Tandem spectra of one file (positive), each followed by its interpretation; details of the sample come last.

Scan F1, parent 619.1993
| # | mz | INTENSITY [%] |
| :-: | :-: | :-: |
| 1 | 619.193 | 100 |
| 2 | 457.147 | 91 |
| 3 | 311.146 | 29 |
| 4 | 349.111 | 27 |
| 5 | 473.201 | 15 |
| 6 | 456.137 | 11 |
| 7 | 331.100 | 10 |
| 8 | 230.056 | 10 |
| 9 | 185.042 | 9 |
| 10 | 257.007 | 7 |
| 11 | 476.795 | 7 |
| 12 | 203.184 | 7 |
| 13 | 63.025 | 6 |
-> No annotation. Eluted at 163 s.

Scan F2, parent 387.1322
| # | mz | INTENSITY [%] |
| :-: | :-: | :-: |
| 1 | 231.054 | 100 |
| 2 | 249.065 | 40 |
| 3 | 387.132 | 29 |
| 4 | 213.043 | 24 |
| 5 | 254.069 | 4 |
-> No annotation. Eluted at 149 s.

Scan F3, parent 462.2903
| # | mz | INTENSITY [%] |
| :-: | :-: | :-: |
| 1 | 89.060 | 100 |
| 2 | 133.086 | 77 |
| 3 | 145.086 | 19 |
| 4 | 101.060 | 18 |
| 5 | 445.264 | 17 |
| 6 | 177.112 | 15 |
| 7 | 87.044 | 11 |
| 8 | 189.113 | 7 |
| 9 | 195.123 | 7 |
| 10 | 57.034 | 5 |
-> Likely formula C19H40O11 ([M+NH4]+, ion C19H44NO11+). Class: Glycerolipids. Estimated probability 0.98. Eluted at 142 s.
Assigned peaks: 57.034: C3H5O+; 87.044: C4H7O2+; 89.060: C4H9O2+; 101.060: C5H9O2+; 133.086: C6H13O3+; 145.086: C7H13O3+; 177.112: C8H17O4+; 189.113: C9H17O4+; 195.123: C8H19O5+; 445.264: C19H41O11+ (NH3 lost)
Possible structures for C19H40O11 [M+NH4]+ (probability): OCCOCCOCCOCCOCC(O)COCCOCCOCCOCCO (in silico), p=0.06; OCCOCCOCCOCCOCCOCC(O)COCCOCCOCCO (in silico), p=0.05; something else, p=0.89

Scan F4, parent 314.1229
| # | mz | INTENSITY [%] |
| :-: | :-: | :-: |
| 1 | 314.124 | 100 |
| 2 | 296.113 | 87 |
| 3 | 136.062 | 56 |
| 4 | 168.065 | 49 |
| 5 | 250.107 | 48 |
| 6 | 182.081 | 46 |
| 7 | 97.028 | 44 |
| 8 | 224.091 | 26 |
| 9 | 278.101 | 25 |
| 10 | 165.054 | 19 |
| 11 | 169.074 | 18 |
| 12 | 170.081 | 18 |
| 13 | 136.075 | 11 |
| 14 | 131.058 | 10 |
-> The ion is C14H20NO7+. This ion alone may not settle the call. Estimated probability 0.94. Eluted at 26 s.
Assigned peaks: 97.028: C5H5O2+; 136.075: C8H10NO+; 165.054: C9H9O3+; 168.065: C8H10NO3+; 169.074: C8H11NO3+•; 170.081: C8H12NO3+; 182.081: C9H12NO3+; 224.091: C11H14NO4+ (C3H6O3 lost); 250.107: C13H16NO4+ (CH2O2 + H2O lost); 278.101: C14H16NO5+ (2 H2O lost); 296.113: C14H18NO6+ (H2O lost); 314.124: C14H20NO7+ precursor

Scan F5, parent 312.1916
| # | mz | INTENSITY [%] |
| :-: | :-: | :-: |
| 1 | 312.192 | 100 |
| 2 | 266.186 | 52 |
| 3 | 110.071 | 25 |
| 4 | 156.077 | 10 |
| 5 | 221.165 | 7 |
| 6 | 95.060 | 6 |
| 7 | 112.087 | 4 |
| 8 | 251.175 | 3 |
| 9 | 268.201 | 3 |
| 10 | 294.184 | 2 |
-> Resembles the [M+H]+ spectrum of a known compound (CCCCCC(C)NC(Cc1cnc[nH]1)C(=O)O, m/z 254.1863); the precursor differs by +C2H2O2. Ion C15H26N3O4+, neutral C15H25N3O4. Treat the relationship as a lead only. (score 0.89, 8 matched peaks). Eluted at 63 s.
Assigned peaks: 95.060: C5H7N2+; 110.071: C5H8N3+; 112.087: C5H10N3+; 156.077: C6H10N3O2+; 266.186: C14H24N3O2+ (CH2O2 lost); 268.201: C14H26N3O2+ (CO2 lost); 312.192: C15H26N3O4+ precursor

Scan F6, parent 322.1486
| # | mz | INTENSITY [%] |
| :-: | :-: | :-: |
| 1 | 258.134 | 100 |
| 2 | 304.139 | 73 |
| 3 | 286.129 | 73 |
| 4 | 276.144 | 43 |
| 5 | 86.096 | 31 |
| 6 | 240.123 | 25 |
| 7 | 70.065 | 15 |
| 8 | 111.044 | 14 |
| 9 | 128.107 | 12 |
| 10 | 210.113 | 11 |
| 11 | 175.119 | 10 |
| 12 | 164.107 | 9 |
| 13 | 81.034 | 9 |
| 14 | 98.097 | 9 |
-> Likely formula C13H23NO8 ([M+H]+, ion C13H24NO8+). Class: Carboxylic acids and derivatives. Estimated probability 0.98. Eluted at 31 s.
Assigned peaks: 70.065: C4H8N+; 81.034: C5H5O+; 86.096: C5H12N+; 98.097: C6H12N+; 111.044: C6H7O2+; 128.107: C7H14NO+; 164.107: C10H14NO+; 210.113: C11H16NO3+; 240.123: C12H18NO4+ (CH6O4 lost); 258.134: C12H20NO5+ (CH2O2 + H2O lost); 276.144: C12H22NO6+ (CH2O2 lost); 286.129: C13H20NO6+ (2 H2O lost); 304.139: C13H22NO7+ (H2O lost)

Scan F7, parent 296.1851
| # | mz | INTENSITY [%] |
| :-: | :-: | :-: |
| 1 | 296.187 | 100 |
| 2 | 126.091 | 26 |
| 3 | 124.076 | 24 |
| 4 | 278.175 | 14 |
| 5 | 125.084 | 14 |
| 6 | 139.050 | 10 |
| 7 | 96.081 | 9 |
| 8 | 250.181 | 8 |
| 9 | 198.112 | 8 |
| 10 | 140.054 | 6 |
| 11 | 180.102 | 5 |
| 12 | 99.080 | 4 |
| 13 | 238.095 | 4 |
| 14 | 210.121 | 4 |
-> The ion is C16H26NO4+. Estimated probability 0.99. Eluted at 161 s.
Assigned peaks: 96.081: C6H10N+; 99.080: C6H11O+; 124.076: C7H10NO+; 126.091: C7H12NO+; 180.102: C10H14NO2+; 198.112: C10H16NO3+ (C6H10O lost); 278.175: C16H24NO3+ (H2O lost); 296.187: C16H26NO4+ precursor

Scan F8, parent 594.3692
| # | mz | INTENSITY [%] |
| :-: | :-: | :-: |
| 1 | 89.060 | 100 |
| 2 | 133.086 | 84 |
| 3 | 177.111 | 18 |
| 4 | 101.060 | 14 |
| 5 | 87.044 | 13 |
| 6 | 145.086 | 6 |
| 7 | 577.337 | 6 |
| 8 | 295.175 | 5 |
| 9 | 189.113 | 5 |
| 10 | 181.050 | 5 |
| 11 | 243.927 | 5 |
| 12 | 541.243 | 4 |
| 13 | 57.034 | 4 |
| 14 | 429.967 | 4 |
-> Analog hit: dodecaethylene glycol | OCCOCCOCCOCCOCCOCCOCCOCCOCCOCCOCCOCCO | [M+NH4]+ | delta +30.0106 | +CH2O. Formula C25H52O14, [M+NH4]+. The formula is firmer than the structure. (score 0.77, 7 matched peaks). Eluted at 158 s.
Assigned peaks: 87.044: C4H7O2+; 89.060: C4H9O2+; 133.086: C6H13O3+; 295.175: C13H27O7+

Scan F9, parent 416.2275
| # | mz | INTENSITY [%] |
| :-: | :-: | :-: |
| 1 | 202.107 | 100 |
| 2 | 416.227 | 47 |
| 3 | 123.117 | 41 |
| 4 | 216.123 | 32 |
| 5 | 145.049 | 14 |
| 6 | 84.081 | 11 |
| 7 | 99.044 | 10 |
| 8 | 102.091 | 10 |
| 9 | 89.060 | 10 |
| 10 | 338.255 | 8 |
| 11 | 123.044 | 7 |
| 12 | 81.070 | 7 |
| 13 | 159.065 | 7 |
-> The ion is C20H34NO8+. Estimated probability 0.96. Eluted at 150 s.
Assigned peaks: 81.070: C6H9+; 84.081: C5H10N+; 89.060: C4H9O2+; 99.044: C5H7O2+; 102.091: C5H12NO+; 123.044: C7H7O2+; 123.117: C9H15+; 145.049: C6H9O4+; 159.065: C7H11O4+; 202.107: C9H16NO4+; 216.123: C10H18NO4+; 416.227: C20H34NO8+ precursor

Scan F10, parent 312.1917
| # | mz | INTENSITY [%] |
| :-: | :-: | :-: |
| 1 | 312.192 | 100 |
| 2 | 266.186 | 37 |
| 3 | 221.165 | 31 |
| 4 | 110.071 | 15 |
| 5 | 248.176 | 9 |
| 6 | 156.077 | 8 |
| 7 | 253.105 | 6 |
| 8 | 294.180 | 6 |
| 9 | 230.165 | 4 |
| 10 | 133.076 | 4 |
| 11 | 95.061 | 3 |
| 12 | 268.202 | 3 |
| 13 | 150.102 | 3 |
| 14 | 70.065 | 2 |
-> Likely formula C15H25N3O4 ([M+H]+, ion C15H26N3O4+). Class: Carboxylic acids and derivatives. Estimated probability 0.94. Eluted at 94 s.
Assigned peaks: 70.065: C4H8N+; 95.061: C5H7N2+; 110.071: C5H8N3+; 133.076: C8H9N2+; 150.102: C8H12N3+; 156.077: C6H10N3O2+; 221.165: C13H21N2O+ (C2H5NO3 lost); 230.165: C14H20N3+ (CH6O4 lost); 248.176: C14H22N3O+ (CH2O2 + H2O lost); 266.186: C14H24N3O2+ (CH2O2 lost); 268.202: C14H26N3O2+ (CO2 lost); 312.192: C15H26N3O4+ precursor
Possible structures for C15H25N3O4 [M+H]+ (probability): CCCCCC1OC(O)CC1n1cnc(CC(N)C(=O)O)c1, p=0.21; 3-hydroxynonanoyl histidine, CCCCCCC(O)CC(=O)NC(Cc1cnc[nH]1)C(=O)O (in silico), p=0.04; something else, p=0.75

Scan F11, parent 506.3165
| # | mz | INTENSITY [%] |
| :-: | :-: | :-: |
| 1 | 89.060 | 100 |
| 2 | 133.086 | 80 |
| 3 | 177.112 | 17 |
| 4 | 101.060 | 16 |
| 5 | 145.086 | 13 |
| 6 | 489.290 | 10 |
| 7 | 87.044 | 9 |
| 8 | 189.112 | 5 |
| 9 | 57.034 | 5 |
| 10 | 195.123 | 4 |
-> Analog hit: undecaethylene glycol | OCCOCCOCCOCCOCCOCCOCCOCCOCCOCCOCCO | [M+NH4]+ | delta -14.0157 | -CH2. Likely C21H44O12, observed as [M+NH4]+. Reads as one CH2 fewer (demethylated form or lower homolog). Treat the relationship as a lead only. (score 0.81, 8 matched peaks). Eluted at 147 s.
Assigned peaks: 87.044: C4H7O2+; 89.060: C4H9O2+; 133.086: C6H13O3+; 177.112: C8H17O4+; 489.290: C21H45O12+ (NH3 lost)

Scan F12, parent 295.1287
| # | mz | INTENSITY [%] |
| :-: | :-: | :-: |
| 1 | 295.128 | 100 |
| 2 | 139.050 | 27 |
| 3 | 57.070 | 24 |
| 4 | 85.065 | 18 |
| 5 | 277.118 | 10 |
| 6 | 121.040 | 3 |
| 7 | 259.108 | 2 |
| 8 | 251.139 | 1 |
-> Likely formula C14H18N2O5 ([M+H]+, ion C14H19N2O5+). Estimated probability 0.74. Eluted at 142 s.
Assigned peaks: 57.070: C4H9+; 85.065: C5H9O+; 121.040: C6H5N2O+; 139.050: C6H7N2O2+; 251.139: C13H19N2O3+ (CO2 lost); 259.108: C14H15N2O3+ (2 H2O lost); 277.118: C14H17N2O4+ (H2O lost); 295.128: C14H19N2O5+ precursor

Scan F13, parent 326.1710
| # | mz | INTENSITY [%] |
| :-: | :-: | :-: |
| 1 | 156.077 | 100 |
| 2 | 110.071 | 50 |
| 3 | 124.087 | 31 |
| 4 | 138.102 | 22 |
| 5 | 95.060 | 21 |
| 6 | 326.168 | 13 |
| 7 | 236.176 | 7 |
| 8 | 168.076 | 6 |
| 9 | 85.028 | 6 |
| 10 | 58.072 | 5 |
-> Likely formula C15H23N3O5 ([M+H]+, ion C15H24N3O5+). Class: Carboxylic acids and derivatives. Estimated probability 0.86. Eluted at 57 s.
Assigned peaks: 85.028: C4H5O2+; 95.060: C5H7N2+; 110.071: C5H8N3+; 124.087: C6H10N3+; 138.102: C7H12N3+; 156.077: C6H10N3O2+; 168.076: C7H10N3O2+; 236.176: C13H22N3O+ (C2H2O4 lost); 326.168: C15H24N3O5+ precursor
Possible structures for C15H23N3O5 [M+H]+ (probability): O=C(O)CCCCCCCC(=O)NC(Cc1cnc[nH]1)C(=O)O (in silico), p=0.13; something else, p=0.87

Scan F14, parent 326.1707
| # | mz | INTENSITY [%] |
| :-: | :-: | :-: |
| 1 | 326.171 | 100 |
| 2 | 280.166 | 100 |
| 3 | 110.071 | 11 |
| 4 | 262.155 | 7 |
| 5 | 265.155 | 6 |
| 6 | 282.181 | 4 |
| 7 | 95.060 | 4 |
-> Likely formula C15H23N3O5 ([M+H]+, ion C15H24N3O5+). Class: Carboxylic acids and derivatives. Estimated probability 0.80. Eluted at 93 s.
Assigned peaks: 95.060: C5H7N2+; 110.071: C5H8N3+; 262.155: C14H20N3O2+ (CH2O2 + H2O lost); 265.155: C14H21N2O3+ (CH3NO2 lost); 280.166: C14H22N3O3+ (CH2O2 lost); 282.181: C14H24N3O3+ (CO2 lost); 326.171: C15H24N3O5+ precursor
Possible structures for C15H23N3O5 [M+H]+ (probability): O=C(O)CCCCCCCC(=O)NC(Cc1cnc[nH]1)C(=O)O (in silico), p=0.20; something else, p=0.80

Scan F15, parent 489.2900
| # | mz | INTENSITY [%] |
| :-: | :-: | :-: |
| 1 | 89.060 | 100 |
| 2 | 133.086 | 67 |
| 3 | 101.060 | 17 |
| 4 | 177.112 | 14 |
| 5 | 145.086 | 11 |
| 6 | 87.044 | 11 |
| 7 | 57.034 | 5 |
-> The ion is C21H45O12+. Estimated probability 0.97. Eluted at 148 s.
Assigned peaks: 57.034: C3H5O+; 87.044: C4H7O2+; 89.060: C4H9O2+; 101.060: C5H9O2+; 133.086: C6H13O3+; 145.086: C7H13O3+; 177.112: C8H17O4+

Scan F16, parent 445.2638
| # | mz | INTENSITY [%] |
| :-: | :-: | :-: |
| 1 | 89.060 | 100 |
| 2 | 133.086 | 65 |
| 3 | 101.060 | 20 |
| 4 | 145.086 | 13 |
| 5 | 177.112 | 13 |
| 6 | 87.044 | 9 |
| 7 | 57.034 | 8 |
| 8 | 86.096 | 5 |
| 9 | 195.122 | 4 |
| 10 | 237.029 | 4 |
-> Likely formula C19H40O11 ([M+H]+, ion C19H41O11+). Class: Glycerolipids. Estimated probability 0.98. Eluted at 142 s.
Assigned peaks: 57.034: C3H5O+; 87.044: C4H7O2+; 89.060: C4H9O2+; 101.060: C5H9O2+; 133.086: C6H13O3+; 145.086: C7H13O3+; 177.112: C8H17O4+

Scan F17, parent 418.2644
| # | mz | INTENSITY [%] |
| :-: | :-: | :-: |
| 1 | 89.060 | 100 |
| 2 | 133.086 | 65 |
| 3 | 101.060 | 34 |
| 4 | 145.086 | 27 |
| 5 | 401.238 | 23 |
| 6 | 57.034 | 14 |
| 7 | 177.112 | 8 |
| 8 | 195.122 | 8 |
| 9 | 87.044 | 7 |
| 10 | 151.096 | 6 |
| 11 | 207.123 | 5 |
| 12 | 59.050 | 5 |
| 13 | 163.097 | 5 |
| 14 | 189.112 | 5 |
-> Likely formula C17H36O10 ([M+NH4]+, ion C17H40NO10+). Class: Glycerolipids. Estimated probability 0.99. Eluted at 130 s.
Assigned peaks: 57.034: C3H5O+; 59.050: C3H7O+; 87.044: C4H7O2+; 89.060: C4H9O2+; 101.060: C5H9O2+; 133.086: C6H13O3+; 145.086: C7H13O3+; 151.096: C6H15O4+; 163.097: C7H15O4+; 177.112: C8H17O4+; 189.112: C9H17O4+; 195.122: C8H19O5+; 207.123: C9H19O5+; 401.238: C17H37O10+ (NH3 lost)
Possible structures for C17H36O10 [M+NH4]+ (probability): OCCOCCOCCOCCOCCOCC(O)COCCOCCO (in silico), p=0.08; OCCOCCOCCOCCOCC(O)COCCOCCOCCO (in silico), p=0.07; something else, p=0.85

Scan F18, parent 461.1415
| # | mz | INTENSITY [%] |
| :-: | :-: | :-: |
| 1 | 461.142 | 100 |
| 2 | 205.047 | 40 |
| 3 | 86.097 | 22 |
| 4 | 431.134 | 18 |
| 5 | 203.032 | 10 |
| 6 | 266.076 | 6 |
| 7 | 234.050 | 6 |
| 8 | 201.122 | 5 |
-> No annotation. Eluted at 137 s.

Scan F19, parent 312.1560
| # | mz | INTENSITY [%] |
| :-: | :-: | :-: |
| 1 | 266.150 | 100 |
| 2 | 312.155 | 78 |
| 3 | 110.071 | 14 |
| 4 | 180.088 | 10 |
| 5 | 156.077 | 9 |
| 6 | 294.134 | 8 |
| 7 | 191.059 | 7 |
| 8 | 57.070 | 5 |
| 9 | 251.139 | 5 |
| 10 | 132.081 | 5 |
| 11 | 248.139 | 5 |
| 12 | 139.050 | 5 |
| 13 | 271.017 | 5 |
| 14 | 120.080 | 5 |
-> Likely formula C14H21N3O5 ([M+H]+, ion C14H22N3O5+). Class: Carboxylic acids and derivatives. Estimated probability 0.93. Eluted at 37 s.
Assigned peaks: 57.070: C4H9+; 110.071: C5H8N3+; 120.080: C8H10N+; 132.081: C9H10N+; 139.050: C6H7N2O2+; 156.077: C6H10N3O2+; 248.139: C13H18N3O2+ (CH2O2 + H2O lost); 251.139: C13H19N2O3+ (CH3NO2 lost); 266.150: C13H20N3O3+ (CH2O2 lost); 312.155: C14H22N3O5+ precursor
Possible structures for C14H21N3O5 [M+H]+ (probability): O=C(O)CCCCCCC(=O)NC(Cc1cnc[nH]1)C(=O)O (in silico), p=0.16; something else, p=0.84

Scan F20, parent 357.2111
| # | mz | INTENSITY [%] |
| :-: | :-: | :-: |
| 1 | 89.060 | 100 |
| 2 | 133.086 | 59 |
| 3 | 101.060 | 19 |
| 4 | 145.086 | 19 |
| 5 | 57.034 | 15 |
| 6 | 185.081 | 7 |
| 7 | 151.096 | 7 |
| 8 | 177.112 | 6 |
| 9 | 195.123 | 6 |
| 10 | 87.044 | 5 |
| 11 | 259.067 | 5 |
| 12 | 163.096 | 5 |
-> Likely formula C15H32O9 ([M+H]+, ion C15H33O9+). Class: Glycerolipids. Estimated probability 0.97. Eluted at 116 s.
Assigned peaks: 57.034: C3H5O+; 87.044: C4H7O2+; 89.060: C4H9O2+; 101.060: C5H9O2+; 133.086: C6H13O3+; 145.086: C7H13O3+; 151.096: C6H15O4+; 163.096: C7H15O4+; 177.112: C8H17O4+; 185.081: C9H13O4+; 195.123: C8H19O5+
Possible structures for C15H32O9 [M+H]+ (probability): 1,3-bis[2-[2-(2-hydroxyethoxy)ethoxy]ethoxy]propan-2-ol, OCCOCCOCCOCC(O)COCCOCCOCCO, p=0.10; OCCOCCOCCOCCOCC(O)COCCOCCO (in silico), p=0.07; something else, p=0.83

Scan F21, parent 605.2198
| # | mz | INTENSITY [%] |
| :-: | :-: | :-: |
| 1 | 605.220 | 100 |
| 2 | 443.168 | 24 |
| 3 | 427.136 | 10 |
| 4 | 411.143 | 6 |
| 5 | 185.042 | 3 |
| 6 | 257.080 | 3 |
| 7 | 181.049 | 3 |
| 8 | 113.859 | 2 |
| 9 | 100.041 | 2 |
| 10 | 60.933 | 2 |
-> Likely formula C28H38O13 ([M+Na]+, ion C28H38NaO13+). Estimated probability 0.94. Eluted at 141 s.
Assigned peaks: 181.049: C9H9O4+; 185.042: C6H10NaO5+; 427.136: C21H24NaO8+; 443.168: C22H28NaO8+; 605.220: C28H38NaO13+ precursor
Possible structures for C28H38O13 [M+Na]+ (probability): COc1cc(C2c3cc(OC)c(OC4OC(CO)C(O)C(O)C4O)c(OC)c3CC(CO)C2CO)cc(OC)c1O, p=0.13; COc1cc(C2CC(CO)C(Cc3cc(OC)c(OC4OC(CO)C(O)C(O)C4O)c(OC)c3)O2)cc(OC)c1O, p=0.03; something else, p=0.84

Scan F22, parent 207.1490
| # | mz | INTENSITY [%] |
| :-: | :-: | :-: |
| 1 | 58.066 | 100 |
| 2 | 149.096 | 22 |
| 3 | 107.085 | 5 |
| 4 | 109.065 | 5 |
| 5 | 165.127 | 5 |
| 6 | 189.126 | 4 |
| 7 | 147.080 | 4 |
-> Likely formula C12H18N2O ([M+H]+, ion C12H19N2O+). Estimated probability 0.97. Eluted at 83 s.
Assigned peaks: 58.066: C3H8N+; 107.085: C8H11+; 109.065: C7H9O+ (C5H10N2 lost); 147.080: C10H11O+ (C2H8N2 lost); 149.096: C10H13O+ (C2H6N2 lost); 165.127: C11H17O+ (CH2N2 lost)
Possible structures for C12H18N2O [M+H]+ (probability): Norlidocaine, CCNCC(=O)Nc1c(C)cccc1C, p=0.23; 2-(dimethylamino)-N-(2,6-dimethylphenyl)acetamide, Cc1cccc(C)c1NC(=O)CN(C)C, p=0.07; something else, p=0.70

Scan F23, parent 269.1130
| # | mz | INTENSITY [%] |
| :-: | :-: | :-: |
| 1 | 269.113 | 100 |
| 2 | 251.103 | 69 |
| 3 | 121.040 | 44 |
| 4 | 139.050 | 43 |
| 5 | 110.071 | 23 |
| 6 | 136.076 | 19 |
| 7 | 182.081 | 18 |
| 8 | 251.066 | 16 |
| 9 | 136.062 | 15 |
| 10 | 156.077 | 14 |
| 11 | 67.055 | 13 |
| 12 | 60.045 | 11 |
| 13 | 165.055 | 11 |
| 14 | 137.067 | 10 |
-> Likely formula C12H16N2O5 ([M+H]+, ion C12H17N2O5+). Estimated probability 0.90. Eluted at 26 s.
Assigned peaks: 60.045: C2H6NO+; 67.055: C5H7+; 121.040: C6H5N2O+; 136.076: C8H10NO+; 139.050: C6H7N2O2+; 165.055: C9H9O3+; 182.081: C9H12NO3+ (C3H5NO2 lost); 251.103: C12H15N2O4+ (H2O lost); 269.113: C12H17N2O5+ precursor

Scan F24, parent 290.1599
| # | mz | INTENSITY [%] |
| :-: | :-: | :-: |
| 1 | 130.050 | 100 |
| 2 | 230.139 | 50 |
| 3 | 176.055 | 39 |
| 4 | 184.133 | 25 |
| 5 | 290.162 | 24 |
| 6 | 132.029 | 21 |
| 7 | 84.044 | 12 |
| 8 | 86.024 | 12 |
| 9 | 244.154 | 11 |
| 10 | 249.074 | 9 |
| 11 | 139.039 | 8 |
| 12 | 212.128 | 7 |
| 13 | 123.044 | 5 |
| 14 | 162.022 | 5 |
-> Likely formula C13H23NO6 ([M+H]+, ion C13H24NO6+). Class: Carboxylic acids and derivatives. Estimated probability 0.97. Eluted at 130 s.
Assigned peaks: 84.044: C4H6NO+; 86.024: C3H4NO2+; 123.044: C7H7O2+; 130.050: C5H8NO3+; 132.029: C4H6NO4+; 139.039: C7H7O3+; 176.055: C6H10NO5+; 184.133: C10H18NO2+; 212.128: C11H18NO3+ (C2H6O3 lost); 230.139: C11H20NO4+ (C2H4O2 lost); 244.154: C12H22NO4+ (CH2O2 lost); 290.162: C13H24NO6+ precursor

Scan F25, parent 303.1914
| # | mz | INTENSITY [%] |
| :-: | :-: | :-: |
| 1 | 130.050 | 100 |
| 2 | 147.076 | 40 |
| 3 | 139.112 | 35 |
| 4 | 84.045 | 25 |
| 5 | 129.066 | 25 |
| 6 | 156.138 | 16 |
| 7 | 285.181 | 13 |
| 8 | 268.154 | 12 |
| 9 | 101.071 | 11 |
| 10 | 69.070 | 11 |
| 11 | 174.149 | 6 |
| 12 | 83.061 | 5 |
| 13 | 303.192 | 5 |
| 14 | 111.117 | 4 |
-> Likely formula C14H26N2O5 ([M+H]+, ion C14H27N2O5+). Class: Carboxylic acids and derivatives. Estimated probability 0.99. Eluted at 177 s.
Assigned peaks: 69.070: C5H9+; 83.061: C4H7N2+; 84.045: C4H6NO+; 101.071: C4H9N2O+; 111.117: C8H15+; 129.066: C5H9N2O2+; 130.050: C5H8NO3+; 139.112: C9H15O+; 147.076: C5H11N2O3+; 156.138: C9H18NO+; 174.149: C9H20NO2+; 268.154: C14H22NO4+ (H2O + NH3 lost); 285.181: C14H25N2O4+ (H2O lost); 303.192: C14H27N2O5+ precursor

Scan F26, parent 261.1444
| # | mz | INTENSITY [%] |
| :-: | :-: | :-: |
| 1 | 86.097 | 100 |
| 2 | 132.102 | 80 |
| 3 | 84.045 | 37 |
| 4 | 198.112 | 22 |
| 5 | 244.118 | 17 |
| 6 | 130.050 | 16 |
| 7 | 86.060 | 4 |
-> gamma-Glutamylleucine, C11H20N2O5, [M+H]+, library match (level 2). SMILES CC(C)CC(NC(=O)CCC(N)C(=O)O)C(=O)O A positional isomer or stereoisomer could give the same spectrum. Class: Organic acids and derivatives / Carboxylic acids and derivatives. Eluted at 59 s.
Assigned peaks: 84.045: C4H6NO+; 86.060: C4H8NO+; 86.097: C5H12N+; 130.050: C5H8NO3+; 132.102: C6H14NO2+; 198.112: C10H16NO3+ (CH5NO2 lost); 244.118: C11H18NO5+ (NH3 lost)

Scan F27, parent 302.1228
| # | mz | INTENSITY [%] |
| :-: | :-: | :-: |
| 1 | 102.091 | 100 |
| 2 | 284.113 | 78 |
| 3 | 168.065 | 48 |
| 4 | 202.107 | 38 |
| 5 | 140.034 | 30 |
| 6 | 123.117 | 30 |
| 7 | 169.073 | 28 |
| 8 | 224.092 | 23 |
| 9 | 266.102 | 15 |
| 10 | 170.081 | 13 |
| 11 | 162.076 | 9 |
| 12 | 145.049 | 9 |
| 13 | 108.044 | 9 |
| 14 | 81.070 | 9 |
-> Likely formula C13H19NO7 ([M+H]+, ion C13H20NO7+). Estimated probability 0.89. Eluted at 29 s.
Assigned peaks: 81.070: C6H9+; 102.091: C5H12NO+; 108.044: C6H6NO+; 123.117: C9H15+; 140.034: C6H6NO3+; 145.049: C6H9O4+; 162.076: C6H12NO4+; 168.065: C8H10NO3+; 169.073: C8H11NO3+•; 170.081: C8H12NO3+; 202.107: C9H16NO4+; 224.092: C11H14NO4+ (C2H6O3 lost); 266.102: C13H16NO5+ (2 H2O lost); 284.113: C13H18NO6+ (H2O lost)

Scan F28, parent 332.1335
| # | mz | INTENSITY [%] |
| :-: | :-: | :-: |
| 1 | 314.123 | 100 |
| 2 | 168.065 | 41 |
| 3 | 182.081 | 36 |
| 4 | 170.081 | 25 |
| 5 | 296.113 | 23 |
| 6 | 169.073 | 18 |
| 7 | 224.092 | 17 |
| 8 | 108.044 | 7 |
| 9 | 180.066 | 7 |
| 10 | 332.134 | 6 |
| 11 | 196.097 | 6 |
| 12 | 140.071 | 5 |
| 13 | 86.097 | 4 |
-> Likely formula C14H21NO8 ([M+H]+, ion C14H22NO8+). Estimated probability 0.99. Eluted at 26 s.
Assigned peaks: 86.097: C5H12N+; 108.044: C6H6NO+; 140.071: C7H10NO2+; 168.065: C8H10NO3+; 169.073: C8H11NO3+•; 170.081: C8H12NO3+; 180.066: C9H10NO3+; 182.081: C9H12NO3+; 196.097: C10H14NO3+; 224.092: C11H14NO4+; 296.113: C14H18NO6+ (2 H2O lost); 314.123: C14H20NO7+ (H2O lost); 332.134: C14H22NO8+ precursor

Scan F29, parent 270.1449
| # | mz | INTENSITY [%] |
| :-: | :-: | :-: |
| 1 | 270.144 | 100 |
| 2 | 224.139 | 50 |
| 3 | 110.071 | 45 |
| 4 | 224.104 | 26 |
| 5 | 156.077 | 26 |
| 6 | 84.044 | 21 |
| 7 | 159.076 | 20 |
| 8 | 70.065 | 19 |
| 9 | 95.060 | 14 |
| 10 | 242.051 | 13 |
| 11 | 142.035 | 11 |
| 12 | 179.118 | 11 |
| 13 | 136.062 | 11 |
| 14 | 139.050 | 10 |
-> Likely formula C12H19N3O4 ([M+H]+, ion C12H20N3O4+). Class: Carboxylic acids and derivatives. Estimated probability 0.92. Eluted at 22 s.
Assigned peaks: 70.065: C4H8N+; 84.044: C4H6NO+; 95.060: C5H7N2+; 110.071: C5H8N3+; 139.050: C6H7N2O2+; 156.077: C6H10N3O2+; 159.076: C6H11N2O3+; 179.118: C10H15N2O+ (C2H5NO3 lost); 224.139: C11H18N3O2+ (CH2O2 lost); 270.144: C12H20N3O4+ precursor
Possible structures for C12H19N3O4 [M+H]+ (probability): O=C(CCCCCO)NC(Cc1cnc[nH]1)C(=O)O (in silico), p=0.10; CCCC(O)CC(=O)NC(Cc1cnc[nH]1)C(=O)O (in silico), p=0.08; something else, p=0.82

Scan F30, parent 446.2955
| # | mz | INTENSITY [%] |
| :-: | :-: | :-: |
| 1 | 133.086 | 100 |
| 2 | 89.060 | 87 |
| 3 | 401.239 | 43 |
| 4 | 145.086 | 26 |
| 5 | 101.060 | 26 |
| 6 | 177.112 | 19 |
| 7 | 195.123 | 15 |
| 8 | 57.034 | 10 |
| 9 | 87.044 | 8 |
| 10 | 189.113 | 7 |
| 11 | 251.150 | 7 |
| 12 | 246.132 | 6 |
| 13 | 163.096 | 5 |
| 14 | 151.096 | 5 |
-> Likely formula C19H40O10 ([M+NH4]+, ion C19H44NO10+). Estimated probability 0.97. Eluted at 132 s.
Assigned peaks: 57.034: C3H5O+; 87.044: C4H7O2+; 89.060: C4H9O2+; 101.060: C5H9O2+; 133.086: C6H13O3+; 145.086: C7H13O3+; 151.096: C6H15O4+; 163.096: C7H15O4+; 177.112: C8H17O4+; 189.113: C9H17O4+; 195.123: C8H19O5+; 401.239: C17H37O10+ (C2H7N lost)

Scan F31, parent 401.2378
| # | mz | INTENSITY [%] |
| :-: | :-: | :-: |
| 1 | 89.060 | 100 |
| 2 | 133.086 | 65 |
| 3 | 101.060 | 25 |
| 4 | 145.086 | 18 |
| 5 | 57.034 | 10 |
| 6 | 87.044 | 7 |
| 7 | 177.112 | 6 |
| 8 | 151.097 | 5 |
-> Likely formula C17H36O10 ([M+H]+, ion C17H37O10+). Estimated probability 1.00. Eluted at 131 s.
Assigned peaks: 57.034: C3H5O+; 87.044: C4H7O2+; 89.060: C4H9O2+; 101.060: C5H9O2+; 133.086: C6H13O3+; 145.086: C7H13O3+; 151.097: C6H15O4+; 177.112: C8H17O4+
Possible structures for C17H36O10 [M+H]+ (probability): OCCOCCOCCOCCOCC(O)COCCOCCOCCO (in silico), p=0.08; OCCOCCOCCOCCOCC(CO)OCCOCCOCCO (in silico), p=0.03; something else, p=0.89

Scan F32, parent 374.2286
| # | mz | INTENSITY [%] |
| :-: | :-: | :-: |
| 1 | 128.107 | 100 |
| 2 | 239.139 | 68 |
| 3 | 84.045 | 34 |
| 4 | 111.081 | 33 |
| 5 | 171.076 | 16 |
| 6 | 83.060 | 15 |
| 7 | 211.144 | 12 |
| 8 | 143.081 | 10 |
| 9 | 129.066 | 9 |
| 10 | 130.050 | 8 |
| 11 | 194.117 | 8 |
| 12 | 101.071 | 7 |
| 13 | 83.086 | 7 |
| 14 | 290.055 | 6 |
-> Likely formula C17H31N3O6 ([M+H]+, ion C17H32N3O6+). Class: Carboxylic acids and derivatives. Estimated probability 0.95. Eluted at 169 s.
Assigned peaks: 83.060: C4H7N2+; 83.086: C6H11+; 84.045: C4H6NO+; 101.071: C4H9N2O+; 111.081: C7H11O+; 128.107: C7H14NO+; 129.066: C5H9N2O2+; 130.050: C5H8NO3+; 143.081: C6H11N2O2+; 171.076: C7H11N2O3+; 194.117: C11H16NO2+; 211.144: C11H19N2O2+; 239.139: C12H19N2O3+
Possible structures for C17H31N3O6 [M+H]+ (probability): CCCCC(O)CC(=O)NC(CCC(N)=O)C(=O)NC(C(=O)O)C(C)C (in silico), p=0.16; something else, p=0.84

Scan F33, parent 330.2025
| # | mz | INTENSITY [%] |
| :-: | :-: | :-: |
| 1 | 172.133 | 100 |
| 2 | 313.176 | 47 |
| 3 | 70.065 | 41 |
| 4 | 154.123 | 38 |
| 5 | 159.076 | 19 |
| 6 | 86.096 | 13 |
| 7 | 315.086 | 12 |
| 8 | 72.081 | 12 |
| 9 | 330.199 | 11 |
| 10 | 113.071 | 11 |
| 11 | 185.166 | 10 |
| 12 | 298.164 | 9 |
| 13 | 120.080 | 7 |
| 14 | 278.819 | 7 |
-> Best ion formula, uncertain: C15H28N3O5+. Estimated probability 0.79. Eluted at 139 s.
Assigned peaks: 70.065: C4H8N+; 72.081: C4H10N+; 86.096: C5H12N+; 113.071: C5H9N2O+; 120.080: C8H10N+; 154.123: C9H16NO+; 159.076: C6H11N2O3+; 172.133: C9H18NO2+; 185.166: C10H21N2O+; 313.176: C15H25N2O5+ (NH3 lost); 330.199: C15H28N3O5+ precursor
Possible structures for C15H27N3O5 [M+H]+ (probability): 5-(carbamoylamino)-2-(8-oxononanoylamino)pentanoic acid, CC(=O)CCCCCCC(=O)NC(CCCNC(N)=O)C(=O)O, p=0.13; something else, p=0.87

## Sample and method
Organism or sample type: Homo sapiens
Mass spectrometer: Q Exactive
Clinical group: Staphylococcus aureus device infection
Material: skin swab
Method: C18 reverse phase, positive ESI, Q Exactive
Time: day 6
Treatment: bacteriophage therapy with antibiotics
Extract: ethanol-water (1:1)
Data set: Bacteriophage
Keywords: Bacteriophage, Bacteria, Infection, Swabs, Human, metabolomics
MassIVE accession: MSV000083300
